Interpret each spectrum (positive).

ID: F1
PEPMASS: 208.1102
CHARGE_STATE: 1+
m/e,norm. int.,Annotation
79.054,8.8,C6H7+
91.054,11.2,C7H7+ benzyl/tropylium
103.054,7.1,C8H7+
105.070,30.7,C8H9+
107.049,15.9,C7H7O+
109.065,8.8,C7H9O+
124.052,11.7,C7H8O2+•
133.065,26.1,C9H9O+
135.081,9.7,C9H11O+
137.060,86.0,C8H9O2+
150.068,26.3,C9H10O2+•
162.068,18.6,C10H10O2+•
165.091,100.0,C10H13O2+
193.086,28.9,C11H13O3+
Assignment: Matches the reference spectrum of alpha-Asarone. Formula C12H16O3, ion [M]+, structure CC=Cc1cc(OC)c(OC)cc1OC. Stereochemistry is not determined. RT = 588 s

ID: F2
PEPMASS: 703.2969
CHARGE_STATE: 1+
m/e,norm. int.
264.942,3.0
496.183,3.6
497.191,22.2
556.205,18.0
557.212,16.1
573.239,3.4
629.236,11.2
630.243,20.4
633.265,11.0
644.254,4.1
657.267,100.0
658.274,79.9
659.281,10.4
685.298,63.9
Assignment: No confident match or formula. RT = 580 s

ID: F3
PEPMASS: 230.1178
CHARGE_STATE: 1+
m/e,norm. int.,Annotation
57.070,7.2,C4H9+
58.065,100.0,C3H8N+
62.060,9.1,C2H8NO+
68.049,9.1,C4H6N+
96.044,17.0,C5H6NO+
98.060,8.6,C5H8NO+
133.065,16.0,C9H9O+
161.060,37.5,C10H9O2+
Assignment: Composition C14H16NO2+; not identified further. Possibly formed in the source. Estimated probability 0.99. RT = 579 s

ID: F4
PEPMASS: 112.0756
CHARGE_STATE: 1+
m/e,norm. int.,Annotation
55.041,2.5,
56.049,41.7,C3H6N+
59.930,38.7,
76.933,7.3,
84.044,100.0,C4H6NO+
86.941,8.0,
89.002,10.0,
94.943,4.2,
98.007,27.6,
99.949,4.4,
100.957,14.5,
104.952,3.4,
107.012,5.1,
Assignment: Composition C6H10NO+; not identified further. Estimated probability 0.99. RT = 582 s

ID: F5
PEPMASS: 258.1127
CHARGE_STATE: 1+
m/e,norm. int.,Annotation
68.049,100.0,C4H6N+
103.054,2.3,
105.070,3.5,
107.049,7.0,C7H7O+
119.049,2.4,
132.057,3.3,
133.065,3.9,
148.052,10.0,C9H8O2+•
160.052,4.5,
161.060,4.1,C10H9O2+
163.075,40.6,C10H11O2+
176.047,3.7,
191.070,58.9,C11H11O3+
Assignment: Likely formula C15H15NO3 ([M+H]+, ion C15H16NO3+). Estimated probability 0.96. RT = 582 s.
Ranked candidates for C15H15NO3 [M+H]+: COc1ccc(C=CC(=O)n2cccc2)cc1OC (in silico), p=11%; other, p=89%

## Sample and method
Organism: Piper
Mass spectrometer: Orbitrap ID-X
Preparation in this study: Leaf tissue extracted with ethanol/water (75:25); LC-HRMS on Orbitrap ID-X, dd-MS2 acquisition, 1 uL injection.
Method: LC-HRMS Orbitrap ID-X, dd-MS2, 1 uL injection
Extract: ethanol/water 75:25
Material: leaf
Title: Piper Plants LC-HRMS Screening
Tags: Piper, Plants, DDA Acquisition, Alkaloids
